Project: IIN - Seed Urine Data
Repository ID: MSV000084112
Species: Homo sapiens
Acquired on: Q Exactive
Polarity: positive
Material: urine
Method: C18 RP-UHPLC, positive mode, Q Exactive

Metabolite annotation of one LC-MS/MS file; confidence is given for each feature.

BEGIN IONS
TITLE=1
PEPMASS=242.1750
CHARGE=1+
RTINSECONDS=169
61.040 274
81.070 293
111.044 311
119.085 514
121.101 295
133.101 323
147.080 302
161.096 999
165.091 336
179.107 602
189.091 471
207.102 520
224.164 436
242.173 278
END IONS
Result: The ion is C13H24NO3+.
Peak assignments: 242.173: C13H24NO3+ precursor; 224.164: C13H22NO2+ (H2O lost); 179.107: C11H15O2+ (C2H9NO lost); 165.091: C10H13O2+ (C3H11NO lost); 161.096: C11H13O+ (C2H11NO2 lost); 147.080: C10H11O+ (C3H13NO2 lost); 133.101: C10H13+; 121.101: C9H13+; 119.085: C9H11+; 111.044: C6H7O2+; 81.070: C6H9+

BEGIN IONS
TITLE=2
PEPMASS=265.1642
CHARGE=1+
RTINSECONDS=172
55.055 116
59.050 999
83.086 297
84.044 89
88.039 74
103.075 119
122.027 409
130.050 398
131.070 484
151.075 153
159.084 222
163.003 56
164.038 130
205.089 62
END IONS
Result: C12H25O6+; most likely C12H24O6 as [M+H]+. No structure assigned.
Peak assignments: 151.075: C9H11O2+; 131.070: C6H11O3+; 103.075: C5H11O2+; 83.086: C6H11+; 59.050: C3H7O+; 55.055: C4H7+
Structure candidates for C12H24O6 [M+H]+, most likely first: 2-[2-(2-hydroxypropoxy)propoxy]propyl 2-hydroxypropanoate, CC(O)COC(C)COC(C)COC(=O)C(C)O 9%; CC(O)COC(C)COC(C)COC(C)C(=O)O (in silico) 9%; none of these 82%

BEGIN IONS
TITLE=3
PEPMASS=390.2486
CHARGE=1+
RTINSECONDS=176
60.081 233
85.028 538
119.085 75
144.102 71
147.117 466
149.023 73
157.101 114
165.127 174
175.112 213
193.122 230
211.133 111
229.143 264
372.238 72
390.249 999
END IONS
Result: C19H36NO7+; most likely C19H35NO7 as [M+H]+. No structure assigned.
Peak assignments: 390.249: C19H36NO7+ precursor; 372.238: C19H34NO6+ (H2O lost); 229.143: C12H21O4+; 211.133: C12H19O3+; 193.122: C12H17O2+; 175.112: C12H15O+; 165.127: C11H17O+; 157.101: C12H13+; 149.023: C8H5O3+; 147.117: C11H15+; 144.102: C7H14NO2+; 119.085: C9H11+; 85.028: C4H5O2+; 60.081: C3H10N+

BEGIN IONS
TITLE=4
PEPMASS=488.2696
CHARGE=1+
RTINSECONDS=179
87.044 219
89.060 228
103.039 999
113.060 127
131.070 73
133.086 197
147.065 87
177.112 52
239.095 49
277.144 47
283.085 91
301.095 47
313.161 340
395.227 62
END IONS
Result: C20H42NO12+; most likely C20H38O12 as [M+NH4]+. No structure assigned. Class: Carboxylic acids and derivatives.
Peak assignments: 395.227: C18H35O9+ (C2H7NO3 lost); 177.112: C8H17O4+; 147.065: C6H11O4+; 133.086: C6H13O3+; 131.070: C6H11O3+; 113.060: C6H9O2+; 103.039: C4H7O3+; 89.060: C4H9O2+; 87.044: C4H7O2+
Structure candidates for C20H38O12 [M+NH4]+, most likely first: COC(=O)CCOCCOCCOCCOCCOCCOCCOCCOCC(=O)O 24%; CC(=O)OCCOCCOCCOCCOCCOCCOCCOCCOCC(=O)O 17%; O=CCOCCOCCOCCOCCOCCOCCOCCOCCOCC(=O)O (in silico) 3%; none of these 56%

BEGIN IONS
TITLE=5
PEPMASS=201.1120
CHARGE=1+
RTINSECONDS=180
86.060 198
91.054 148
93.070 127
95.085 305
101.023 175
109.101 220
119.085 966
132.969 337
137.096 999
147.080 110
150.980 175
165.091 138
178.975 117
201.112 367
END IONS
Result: C10H17O4+; most likely C10H16O4 as [M+H]+. No structure assigned.
Peak assignments: 201.112: C10H17O4+ precursor; 165.091: C10H13O2+ (2 H2O lost); 147.080: C10H11O+ (3 H2O lost); 137.096: C9H13O+ (CH2O2 + H2O lost); 119.085: C9H11+ (CH6O4 lost); 109.101: C8H13+ (C2H4O4 lost); 101.023: C4H5O3+; 95.085: C7H11+; 93.070: C7H9+; 91.054: C7H7+

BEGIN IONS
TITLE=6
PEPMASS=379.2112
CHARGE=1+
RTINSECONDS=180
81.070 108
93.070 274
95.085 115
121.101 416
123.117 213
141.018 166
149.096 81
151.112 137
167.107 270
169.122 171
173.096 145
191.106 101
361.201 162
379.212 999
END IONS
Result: C21H31O6+; most likely C21H30O6 as [M+H]+. No structure assigned.
Peak assignments: 379.212: C21H31O6+ precursor; 361.201: C21H29O5+ (H2O lost); 191.106: C12H15O2+; 173.096: C12H13O+; 169.122: C10H17O2+; 167.107: C10H15O2+; 151.112: C10H15O+; 149.096: C10H13O+; 141.018: C6H5O4+; 123.117: C9H15+; 121.101: C9H13+; 95.085: C7H11+; 93.070: C7H9+; 81.070: C6H9+
Structure candidates for C21H30O6 [M+H]+, most likely first: 6-beta-Hydroxycortisol, CC12CCC(=O)C=C1C(O)CC1C2C(O)CC2(C)C1CCC2(O)C(=O)CO 21%; none of these 79%

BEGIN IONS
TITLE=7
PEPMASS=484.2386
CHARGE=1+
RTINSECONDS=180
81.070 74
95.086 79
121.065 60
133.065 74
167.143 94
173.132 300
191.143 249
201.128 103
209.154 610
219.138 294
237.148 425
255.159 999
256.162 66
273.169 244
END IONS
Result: C20H38NO12+; most likely C20H34O12 as [M+NH4]+. No structure assigned. Class: Fatty Acyls.
Peak assignments: 273.169: C14H25O5+; 255.159: C14H23O4+; 237.148: C14H21O3+; 219.138: C14H19O2+; 209.154: C13H21O2+; 201.128: C14H17O+; 191.143: C13H19O+; 173.132: C13H17+; 167.143: C11H19O+; 133.065: C9H9O+; 121.065: C8H9O+; 95.086: C7H11+; 81.070: C6H9+

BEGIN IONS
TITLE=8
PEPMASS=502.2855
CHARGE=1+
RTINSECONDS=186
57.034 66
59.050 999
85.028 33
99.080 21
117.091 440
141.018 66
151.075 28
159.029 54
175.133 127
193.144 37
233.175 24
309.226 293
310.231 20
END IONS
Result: C21H44NO12+; most likely C21H40O12 as [M+NH4]+. No structure assigned. Class: Organooxygen compounds.
Peak assignments: 309.226: C15H33O6+; 175.133: C9H19O3+; 159.029: C6H7O5+; 141.018: C6H5O4+; 117.091: C6H13O2+; 59.050: C3H7O+; 57.034: C3H5O+

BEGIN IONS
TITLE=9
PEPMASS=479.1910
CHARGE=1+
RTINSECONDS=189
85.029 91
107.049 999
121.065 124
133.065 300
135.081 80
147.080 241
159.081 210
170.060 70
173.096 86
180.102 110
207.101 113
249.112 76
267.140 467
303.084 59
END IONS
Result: C24H31O10+; most likely C24H30O10 as [M+H]+. No structure assigned. Class: Lignan glycosides.
Peak assignments: 249.112: C14H17O4+; 207.101: C12H15O3+; 173.096: C12H13O+; 159.081: C11H11O+; 147.080: C10H11O+; 135.081: C9H11O+; 133.065: C9H9O+; 121.065: C8H9O+; 107.049: C7H7O+; 85.029: C4H5O2+
Structure candidates for C24H30O10 [M+H]+, most likely first: Enterodiol glucuronide, O=C(O)C1OC(Oc2cccc(CC(CO)C(CO)Cc3cccc(O)c3)c2)C(O)C(O)C1O 11%; none of these 89%

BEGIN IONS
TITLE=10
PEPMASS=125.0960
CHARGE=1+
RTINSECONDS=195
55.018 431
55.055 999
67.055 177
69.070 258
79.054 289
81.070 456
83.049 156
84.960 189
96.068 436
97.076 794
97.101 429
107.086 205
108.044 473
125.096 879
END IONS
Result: The ion is C8H13O+.
Peak assignments: 125.096: C8H13O+ precursor; 107.086: C8H11+ (H2O lost); 97.101: C7H13+ (CO lost); 83.049: C5H7O+ (C3H6 lost); 81.070: C6H9+ (C2H4O lost); 79.054: C6H7+ (C2H6O lost); 69.070: C5H9+ (C3H4O lost); 67.055: C5H7+ (C3H6O lost); 55.055: C4H7+ (C4H6O lost); 55.018: C3H3O+ (C5H10 lost)

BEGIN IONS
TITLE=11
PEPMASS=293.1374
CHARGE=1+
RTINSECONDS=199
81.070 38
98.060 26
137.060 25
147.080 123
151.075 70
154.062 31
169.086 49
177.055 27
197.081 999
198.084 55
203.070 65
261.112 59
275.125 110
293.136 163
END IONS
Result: Tentative composition C16H21O5+. This ion alone may not settle the call.
Peak assignments: 293.136: C16H21O5+ precursor; 261.112: C15H17O4+ (CH4O lost); 203.070: C12H11O3+ (C4H10O2 lost); 197.081: C10H13O4+ (C6H8O lost); 169.086: C9H13O3+; 151.075: C9H11O2+; 147.080: C10H11O+

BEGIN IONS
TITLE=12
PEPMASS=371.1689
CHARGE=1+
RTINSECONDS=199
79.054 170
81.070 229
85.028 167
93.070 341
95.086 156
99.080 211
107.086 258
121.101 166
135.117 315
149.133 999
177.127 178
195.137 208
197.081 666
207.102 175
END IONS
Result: The ion is C18H27O8+. This ion alone may not settle the call.
Peak assignments: 207.102: C12H15O3+; 197.081: C10H13O4+; 195.137: C12H19O2+; 177.127: C12H17O+; 149.133: C11H17+; 135.117: C10H15+; 121.101: C9H13+; 107.086: C8H11+; 99.080: C6H11O+; 95.086: C7H11+; 93.070: C7H9+; 85.028: C4H5O2+; 81.070: C6H9+; 79.054: C6H7+

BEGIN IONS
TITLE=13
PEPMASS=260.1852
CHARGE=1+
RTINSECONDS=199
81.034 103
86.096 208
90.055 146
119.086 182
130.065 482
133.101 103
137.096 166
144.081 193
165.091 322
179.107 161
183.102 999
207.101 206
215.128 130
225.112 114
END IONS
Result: Tentative composition C13H26NO4+.
Peak assignments: 215.128: C11H19O4+ (C2H7N lost); 183.102: C10H15O3+ (C3H11NO lost); 179.107: C11H15O2+ (C2H11NO2 lost); 165.091: C10H13O2+ (C3H13NO2 lost); 144.081: C10H10N+; 137.096: C9H13O+; 133.101: C10H13+; 130.065: C9H8N+; 119.086: C9H11+; 90.055: C3H8NO2+; 86.096: C5H12N+; 81.034: C5H5O+

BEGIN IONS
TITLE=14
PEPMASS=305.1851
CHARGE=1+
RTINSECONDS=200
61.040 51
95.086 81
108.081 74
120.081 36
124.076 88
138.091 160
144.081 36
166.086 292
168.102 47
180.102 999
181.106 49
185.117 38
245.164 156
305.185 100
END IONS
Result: The ion is C17H25N2O3+.
Peak assignments: 305.185: C17H25N2O3+ precursor; 245.164: C15H21N2O+ (C2H4O2 lost); 180.102: C10H14NO2+; 168.102: C9H14NO2+; 166.086: C9H12NO2+; 138.091: C8H12NO+; 124.076: C7H10NO+; 108.081: C7H10N+; 95.086: C7H11+

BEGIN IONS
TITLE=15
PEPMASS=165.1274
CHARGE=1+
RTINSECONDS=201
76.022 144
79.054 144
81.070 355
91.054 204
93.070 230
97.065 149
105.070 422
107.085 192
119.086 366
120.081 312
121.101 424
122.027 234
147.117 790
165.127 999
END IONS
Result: Formula only (level 4): ion C11H17O+; adduct uncertain.
Peak assignments: 165.127: C11H17O+ precursor; 147.117: C11H15+ (H2O lost); 121.101: C9H13+ (C2H4O lost); 119.086: C9H11+ (C2H6O lost); 107.085: C8H11+ (C3H6O lost); 105.070: C8H9+ (C3H8O lost); 97.065: C6H9O+ (C5H8 lost); 93.070: C7H9+ (C4H8O lost); 91.054: C7H7+ (C4H10O lost); 81.070: C6H9+ (C5H8O lost); 79.054: C6H7+ (C5H10O lost)

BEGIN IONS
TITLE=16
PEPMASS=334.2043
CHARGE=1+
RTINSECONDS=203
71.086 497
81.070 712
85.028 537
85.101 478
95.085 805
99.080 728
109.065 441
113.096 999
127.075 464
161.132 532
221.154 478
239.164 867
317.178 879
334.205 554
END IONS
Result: Formula only (level 4): ion C16H32NO4S+; adduct uncertain.
Peak assignments: 334.205: C16H32NO4S+ precursor; 317.178: C16H29O4S+ (NH3 lost); 239.164: C14H23O3+ (C2H9NOS lost); 221.154: C14H21O2+; 161.132: C12H17+; 127.075: C7H11O2+; 113.096: C7H13O+; 109.065: C7H9O+; 99.080: C6H11O+; 95.085: C7H11+; 85.101: C6H13+; 85.028: C4H5O2+; 81.070: C6H9+; 71.086: C5H11+

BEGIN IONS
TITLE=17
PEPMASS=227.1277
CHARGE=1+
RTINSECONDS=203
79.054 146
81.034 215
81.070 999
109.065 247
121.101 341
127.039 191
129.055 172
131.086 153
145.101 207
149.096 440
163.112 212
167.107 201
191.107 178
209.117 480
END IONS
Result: Level 3: related to the [M+H-H2O]+ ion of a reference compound, CC(=O)CCCCC(=O)CCCCC(=O)O, with +O (+15.9949 Da). That gives C12H19O4+. The scaffold is a hypothesis.
Peak assignments: 209.117: C12H17O3+ (H2O lost); 191.107: C12H15O2+ (2 H2O lost); 167.107: C10H15O2+ (C2H4O2 lost); 163.112: C11H15O+ (CH2O2 + H2O lost); 149.096: C10H13O+ (C2H6O3 lost); 131.086: C10H11+ (C2H8O4 lost); 129.055: C6H9O3+ (C6H10O lost); 127.039: C6H7O3+; 121.101: C9H13+; 109.065: C7H9O+; 81.070: C6H9+; 81.034: C5H5O+; 79.054: C6H7+

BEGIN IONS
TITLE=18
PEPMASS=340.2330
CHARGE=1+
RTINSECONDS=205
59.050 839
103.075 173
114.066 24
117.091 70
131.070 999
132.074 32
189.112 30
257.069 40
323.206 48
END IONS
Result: C15H34NO7+; most likely C15H30O7 as [M+NH4]+. No structure assigned. Class: Organooxygen compounds.
Peak assignments: 323.206: C15H31O7+ (NH3 lost); 131.070: C6H11O3+; 117.091: C6H13O2+; 103.075: C5H11O2+; 59.050: C3H7O+
Structure candidates for C15H30O7 [M+NH4]+, most likely first: CC(O)COC(C)COC(C)COC(C)COC(C)C(=O)O (in silico) 17%; none of these 83%

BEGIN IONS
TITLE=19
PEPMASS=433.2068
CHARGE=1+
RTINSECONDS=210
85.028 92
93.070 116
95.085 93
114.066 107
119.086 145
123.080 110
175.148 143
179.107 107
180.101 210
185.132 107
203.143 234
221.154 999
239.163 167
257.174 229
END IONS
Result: C20H33O10+; most likely C20H32O10 as [M+H]+. No structure assigned.
Peak assignments: 257.174: C14H25O4+; 239.163: C14H23O3+; 221.154: C14H21O2+; 203.143: C14H19O+; 185.132: C14H17+; 179.107: C11H15O2+; 175.148: C13H19+; 123.080: C8H11O+; 119.086: C9H11+; 95.085: C7H11+; 93.070: C7H9+; 85.028: C4H5O2+

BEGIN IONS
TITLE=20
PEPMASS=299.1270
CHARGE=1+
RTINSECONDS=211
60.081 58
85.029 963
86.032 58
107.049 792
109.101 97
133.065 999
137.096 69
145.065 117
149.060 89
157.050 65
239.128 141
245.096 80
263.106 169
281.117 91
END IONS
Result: Formula C18H18O4, ion [M+H]+. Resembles Enterolactone (O=C1OCC(Cc2cccc(O)c2)C1Cc1cccc(O)c1) but not peak for peak; possibly an isomer. (Furanoid lignans).
Peak assignments: 281.117: C18H17O3+ (H2O lost); 263.106: C18H15O2+ (2 H2O lost); 245.096: C18H13O+ (3 H2O lost); 149.060: C9H9O2+; 145.065: C10H9O+; 133.065: C9H9O+; 107.049: C7H7O+

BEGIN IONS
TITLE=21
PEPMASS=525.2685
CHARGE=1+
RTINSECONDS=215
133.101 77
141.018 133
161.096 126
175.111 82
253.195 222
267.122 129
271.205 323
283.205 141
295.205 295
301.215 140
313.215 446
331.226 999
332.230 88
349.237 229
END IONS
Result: C27H41O10+; most likely C27H40O10 as [M+H]+. No structure assigned. Class: Steroids and steroid derivatives.
Peak assignments: 349.237: C21H33O4+; 331.226: C21H31O3+; 313.215: C21H29O2+; 301.215: C20H29O2+; 295.205: C21H27O+; 283.205: C20H27O+; 271.205: C19H27O+; 267.122: C14H19O5+; 253.195: C19H25+; 175.111: C12H15O+; 161.096: C11H13O+; 141.018: C6H5O4+; 133.101: C10H13+
Structure candidates, most likely first: CC12CC(=O)C3C(CCC4CC(OC5OC(C(=O)O)C(O)C(O)C5O)CCC43C)C1CCC2C(=O)CO as [M+H]+ 17%; Cortolone-3-glucuronide, CC12CC(OC3OC(C(=O)O)C(O)C(O)C3O)CCC1CCC1C2C(=O)CC2(C)C1CCC2(O)C(O)CO as [M+H-H2O]+ 11%; CC12CC(=O)C3C(CCC4CC(O)CCC43C)C1CCC2C(=O)COC1OC(C(=O)O)C(O)C(O)C1O as [M+H]+ 10%; none of these 62%

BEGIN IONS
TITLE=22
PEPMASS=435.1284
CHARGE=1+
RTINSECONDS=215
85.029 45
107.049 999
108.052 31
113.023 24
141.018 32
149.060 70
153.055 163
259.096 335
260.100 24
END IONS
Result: C21H23O10+; most likely C21H22O10 as [M+H]+. No structure assigned.
Peak assignments: 259.096: C15H15O4+; 153.055: C8H9O3+; 149.060: C9H9O2+; 107.049: C7H7O+; 85.029: C4H5O2+

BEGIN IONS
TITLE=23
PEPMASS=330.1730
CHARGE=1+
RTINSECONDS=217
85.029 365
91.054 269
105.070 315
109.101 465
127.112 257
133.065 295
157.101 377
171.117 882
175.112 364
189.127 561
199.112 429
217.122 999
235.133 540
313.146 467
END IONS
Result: Tentative composition C16H28NO4S+.
Peak assignments: 313.146: C16H25O4S+ (NH3 lost); 235.133: C14H19O3+ (C2H9NOS lost); 217.122: C14H17O2+; 199.112: C14H15O+; 189.127: C13H17O+; 175.112: C12H15O+; 171.117: C13H15+; 157.101: C12H13+; 133.065: C9H9O+; 127.112: C8H15O+; 109.101: C8H13+; 105.070: C8H9+; 91.054: C7H7+; 85.029: C4H5O2+

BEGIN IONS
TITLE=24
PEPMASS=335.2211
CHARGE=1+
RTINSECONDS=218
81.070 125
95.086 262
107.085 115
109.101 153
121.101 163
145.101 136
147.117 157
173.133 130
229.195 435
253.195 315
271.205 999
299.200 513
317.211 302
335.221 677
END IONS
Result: The ion is C20H31O4+.
Peak assignments: 335.221: C20H31O4+ precursor; 317.211: C20H29O3+ (H2O lost); 299.200: C20H27O2+ (2 H2O lost); 271.205: C19H27O+ (CH2O2 + H2O lost); 253.195: C19H25+ (CH6O4 lost); 229.195: C17H25+; 173.133: C13H17+; 147.117: C11H15+; 145.101: C11H13+; 121.101: C9H13+; 109.101: C8H13+; 107.085: C8H11+; 95.086: C7H11+; 81.070: C6H9+

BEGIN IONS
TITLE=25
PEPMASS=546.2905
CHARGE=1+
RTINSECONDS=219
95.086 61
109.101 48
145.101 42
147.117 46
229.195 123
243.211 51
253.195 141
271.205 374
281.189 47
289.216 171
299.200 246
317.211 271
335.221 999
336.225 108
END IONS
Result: C26H44NO11+; most likely C26H40O11 as [M+NH4]+. No structure assigned.
Peak assignments: 335.221: C20H31O4+; 317.211: C20H29O3+; 299.200: C20H27O2+; 289.216: C19H29O2+; 281.189: C20H25O+; 271.205: C19H27O+; 253.195: C19H25+; 243.211: C18H27+; 229.195: C17H25+; 147.117: C11H15+; 145.101: C11H13+; 109.101: C8H13+; 95.086: C7H11+

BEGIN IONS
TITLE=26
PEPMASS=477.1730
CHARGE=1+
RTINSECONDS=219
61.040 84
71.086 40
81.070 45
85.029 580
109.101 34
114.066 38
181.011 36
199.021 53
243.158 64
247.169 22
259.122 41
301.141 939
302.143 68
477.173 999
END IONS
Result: C22H30NaO10+; most likely C22H30O10 as [M+Na]+. No structure assigned.
Peak assignments: 477.173: C22H30NaO10+ precursor; 301.141: C16H22NaO4+; 199.021: C6H8NaO6+; 85.029: C4H5O2+; 81.070: C6H9+; 71.086: C5H11+

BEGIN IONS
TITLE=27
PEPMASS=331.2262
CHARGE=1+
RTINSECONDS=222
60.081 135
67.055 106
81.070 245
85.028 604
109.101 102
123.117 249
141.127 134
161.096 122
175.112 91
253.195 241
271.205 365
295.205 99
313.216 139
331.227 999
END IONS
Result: The ion is C21H31O3+.
Peak assignments: 331.227: C21H31O3+ precursor; 313.216: C21H29O2+ (H2O lost); 295.205: C21H27O+ (2 H2O lost); 271.205: C19H27O+ (C2H4O2 lost); 253.195: C19H25+ (C2H6O3 lost); 175.112: C12H15O+; 161.096: C11H13O+; 141.127: C9H17O+; 123.117: C9H15+; 109.101: C8H13+; 85.028: C4H5O2+; 81.070: C6H9+; 67.055: C5H7+

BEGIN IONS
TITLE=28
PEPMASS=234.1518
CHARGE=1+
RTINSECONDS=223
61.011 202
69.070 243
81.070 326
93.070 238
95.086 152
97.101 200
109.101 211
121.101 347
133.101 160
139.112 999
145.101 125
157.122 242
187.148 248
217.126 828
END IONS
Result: C11H24NO2S+; most likely C11H20O2S as [M+NH4]+. No structure assigned.
Peak assignments: 217.126: C11H21O2S+ (NH3 lost); 157.122: C9H17O2+ (C2H7NS lost); 139.112: C9H15O+ (C2H9NOS lost); 133.101: C10H13+; 121.101: C9H13+; 109.101: C8H13+; 97.101: C7H13+; 95.086: C7H11+; 93.070: C7H9+; 81.070: C6H9+; 69.070: C5H9+; 61.011: C2H5S+

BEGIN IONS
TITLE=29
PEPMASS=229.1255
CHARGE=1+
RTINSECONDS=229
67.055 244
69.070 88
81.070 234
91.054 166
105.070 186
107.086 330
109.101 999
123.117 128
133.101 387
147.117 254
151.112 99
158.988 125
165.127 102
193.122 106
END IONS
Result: The ion is C12H21O2S+.
Peak assignments: 193.122: C12H17O2+ (H4S lost); 165.127: C11H17O+ (CH4OS lost); 151.112: C10H15O+ (C2H6OS lost); 147.117: C11H15+ (CH6O2S lost); 133.101: C10H13+ (C2H8O2S lost); 123.117: C9H15+; 109.101: C8H13+; 107.086: C8H11+; 105.070: C8H9+; 91.054: C7H7+; 81.070: C6H9+; 69.070: C5H9+; 67.055: C5H7+

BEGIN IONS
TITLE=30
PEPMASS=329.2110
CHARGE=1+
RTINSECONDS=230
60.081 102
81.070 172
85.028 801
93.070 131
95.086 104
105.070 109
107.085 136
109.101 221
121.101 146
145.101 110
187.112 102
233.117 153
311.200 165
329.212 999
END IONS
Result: The ion is C21H29O3+.
Peak assignments: 329.212: C21H29O3+ precursor; 311.200: C21H27O2+ (H2O lost); 233.117: C14H17O3+ (C7H12 lost); 187.112: C13H15O+; 145.101: C11H13+; 121.101: C9H13+; 109.101: C8H13+; 107.085: C8H11+; 105.070: C8H9+; 95.086: C7H11+; 93.070: C7H9+; 85.028: C4H5O2+; 81.070: C6H9+

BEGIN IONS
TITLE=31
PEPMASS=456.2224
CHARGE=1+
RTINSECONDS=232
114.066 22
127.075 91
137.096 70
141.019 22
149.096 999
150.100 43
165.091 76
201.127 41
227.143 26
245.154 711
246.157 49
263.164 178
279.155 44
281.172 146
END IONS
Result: C22H34NO9+; most likely C22H30O9 as [M+NH4]+. No structure assigned. Class: Organooxygen compounds.
Peak assignments: 263.164: C16H23O3+; 245.154: C16H21O2+; 201.127: C14H17O+; 165.091: C10H13O2+; 149.096: C10H13O+; 137.096: C9H13O+; 127.075: C7H11O2+

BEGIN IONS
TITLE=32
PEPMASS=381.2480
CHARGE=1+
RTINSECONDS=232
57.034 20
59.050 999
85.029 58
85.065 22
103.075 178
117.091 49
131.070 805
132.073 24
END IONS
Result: C18H37O8+; most likely C18H36O8 as [M+H]+. No structure assigned. Class: Organooxygen compounds.
Peak assignments: 131.070: C6H11O3+; 117.091: C6H13O2+; 103.075: C5H11O2+; 85.029: C4H5O2+; 59.050: C3H7O+
Structure candidates for C18H36O8 [M+H]+, most likely first: CC(O)COC(C)COC(C)COC(C)COC(C)COC(C)C(=O)O (in silico) 18%; CC(O)COC(C)COC(C)COC(C)C(=O)OC(C)COC(C)CO 5%; CC(O)COC(C)COC(C)COC(C)COC(C)COCCC(=O)O 3%; none of these 74%

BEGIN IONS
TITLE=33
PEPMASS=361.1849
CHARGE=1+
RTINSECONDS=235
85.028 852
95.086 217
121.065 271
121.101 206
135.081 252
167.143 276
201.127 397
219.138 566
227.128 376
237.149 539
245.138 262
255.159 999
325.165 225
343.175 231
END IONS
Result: The ion is C17H29O8+.
Peak assignments: 343.175: C17H27O7+ (H2O lost); 325.165: C17H25O6+ (2 H2O lost); 255.159: C14H23O4+; 245.138: C12H21O5+; 237.149: C14H21O3+; 227.128: C12H19O4+; 219.138: C14H19O2+; 201.127: C14H17O+; 167.143: C11H19O+; 135.081: C9H11O+; 121.101: C9H13+; 121.065: C8H9O+; 95.086: C7H11+; 85.028: C4H5O2+
